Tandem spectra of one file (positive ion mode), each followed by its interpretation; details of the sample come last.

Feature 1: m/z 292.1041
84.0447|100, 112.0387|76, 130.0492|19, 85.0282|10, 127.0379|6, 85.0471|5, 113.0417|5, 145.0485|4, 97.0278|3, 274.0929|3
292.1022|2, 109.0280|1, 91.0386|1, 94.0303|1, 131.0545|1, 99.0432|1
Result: C11H18NO8+; most likely C11H17NO8 as [M+H]+. No structure assigned. Estimated probability 0.98. RT 22 s.
Peaks:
  84.0447 C4H6NO+
  85.0282 C4H5O2+
  112.0387 C5H6NO2+
  127.0379 C6H7O3+
  130.0492 C5H8NO3+
  145.0485 C6H9O4+
  292.1022 C11H18NO8+ (precursor)

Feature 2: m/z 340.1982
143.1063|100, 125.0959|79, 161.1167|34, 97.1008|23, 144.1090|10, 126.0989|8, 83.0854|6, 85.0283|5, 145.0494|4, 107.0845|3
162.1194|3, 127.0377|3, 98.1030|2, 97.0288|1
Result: Level 3: related to the [M+NH4]+ ion of 2-(hydroxymethyl)-6-(3-hydroxy-6-methylheptoxy)oxane-3,4,5-triol, CC(C)CCC(O)CCOC1OC(CO)C(O)C(O)C1O, with +O -H2 (+13.9793 Da). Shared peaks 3, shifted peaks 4. Likely C14H26O8, observed as [M+NH4]+. The link is tentative. RT 22 s.
Peaks:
  83.0854 C6H11+
  125.0959 C8H13O+
  127.0377 C6H7O3+
  143.1063 C8H15O2+
  145.0494 C6H9O4+
  161.1167 C8H17O3+

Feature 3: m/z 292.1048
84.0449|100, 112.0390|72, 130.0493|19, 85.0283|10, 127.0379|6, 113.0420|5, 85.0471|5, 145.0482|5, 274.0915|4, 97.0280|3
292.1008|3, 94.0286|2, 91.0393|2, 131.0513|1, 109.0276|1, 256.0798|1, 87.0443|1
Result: C11H18NO8+; most likely C11H17NO8 as [M+H]+. No structure assigned. Estimated probability 0.98. RT 23 s.
Peaks:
  84.0449 C4H6NO+
  85.0283 C4H5O2+
  112.0390 C5H6NO2+
  127.0379 C6H7O3+
  130.0493 C5H8NO3+
  145.0482 C6H9O4+
  274.0915 C11H16NO7+ loss of H2O
  292.1008 C11H18NO8+ (precursor)

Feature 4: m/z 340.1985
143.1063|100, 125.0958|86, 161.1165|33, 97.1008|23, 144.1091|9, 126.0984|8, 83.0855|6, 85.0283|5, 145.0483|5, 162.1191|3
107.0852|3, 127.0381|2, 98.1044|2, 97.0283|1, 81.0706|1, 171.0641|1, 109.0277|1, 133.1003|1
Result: Level 3: related to the [M+NH4]+ ion of 2-(hydroxymethyl)-6-(3-hydroxy-6-methylheptoxy)oxane-3,4,5-triol, CC(C)CCC(O)CCOC1OC(CO)C(O)C(O)C1O, with +O -H2 (+13.9793 Da). (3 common, 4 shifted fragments) Formula C14H26O8, [M+NH4]+. The link is tentative. RT 23 s.
Peaks:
  83.0855 C6H11+
  125.0958 C8H13O+
  127.0381 C6H7O3+
  143.1063 C8H15O2+
  145.0483 C6H9O4+
  161.1165 C8H17O3+

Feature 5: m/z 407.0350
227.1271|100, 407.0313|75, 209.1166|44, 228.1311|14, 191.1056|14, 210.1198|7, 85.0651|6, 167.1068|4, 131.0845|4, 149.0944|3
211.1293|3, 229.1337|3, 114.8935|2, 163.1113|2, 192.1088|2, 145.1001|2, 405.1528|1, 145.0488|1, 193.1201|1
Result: Not annotated. RT 27 s.

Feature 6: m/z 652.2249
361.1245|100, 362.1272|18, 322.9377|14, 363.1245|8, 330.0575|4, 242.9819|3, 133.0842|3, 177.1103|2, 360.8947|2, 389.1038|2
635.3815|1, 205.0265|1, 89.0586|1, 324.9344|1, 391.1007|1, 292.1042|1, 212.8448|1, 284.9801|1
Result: Unassigned. RT 28 s.

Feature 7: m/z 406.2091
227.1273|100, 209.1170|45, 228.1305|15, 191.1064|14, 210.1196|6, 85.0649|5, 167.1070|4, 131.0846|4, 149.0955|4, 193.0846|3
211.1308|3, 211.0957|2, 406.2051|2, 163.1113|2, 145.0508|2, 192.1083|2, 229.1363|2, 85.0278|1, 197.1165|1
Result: Neutral formula C18H28O9 ([M+NH4]+); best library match 12:4+3O fatty acyl hexoside, SMILES O=C(O)CC1CCC(=O)C1CC=CCCOC1OC(CO)C(O)C(O)C1O. Regioisomers cannot be ruled out by MS2. RT 29 s.
Peaks:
  85.0278 C4H5O2+
  85.0649 C5H9O+
  131.0846 C10H11+
  149.0955 C10H13O+
  163.1113 C11H15O+
  167.1070 C10H15O2+
  191.1064 C12H15O2+
  197.1165 C11H17O3+
  209.1170 C12H17O3+
  227.1273 C12H19O4+
  406.2051 C18H32NO9+ (precursor)

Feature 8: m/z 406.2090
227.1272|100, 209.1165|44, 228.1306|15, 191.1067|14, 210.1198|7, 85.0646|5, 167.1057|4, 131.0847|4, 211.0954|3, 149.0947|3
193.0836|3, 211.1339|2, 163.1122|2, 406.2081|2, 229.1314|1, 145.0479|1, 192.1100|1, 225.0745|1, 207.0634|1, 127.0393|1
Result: 12:4+3O fatty acyl hexoside, C18H28O9, [M+NH4]+, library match (level 2). SMILES O=C(O)CC1CCC(=O)C1CC=CCCOC1OC(CO)C(O)C(O)C1O Stereochemistry is not determined. RT 30 s.
Peaks:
  85.0646 C5H9O+
  127.0393 C6H7O3+
  131.0847 C10H11+
  149.0947 C10H13O+
  167.1057 C10H15O2+
  191.1067 C12H15O2+
  209.1165 C12H17O3+
  227.1272 C12H19O4+
  406.2081 C18H32NO9+ (precursor)

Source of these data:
Species: Euphorbia hirta
MS platform: Maxis II q-TOF
Preparation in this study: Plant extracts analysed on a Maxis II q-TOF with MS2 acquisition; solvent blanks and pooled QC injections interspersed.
Run details: material: stem
Study: Various plant parts
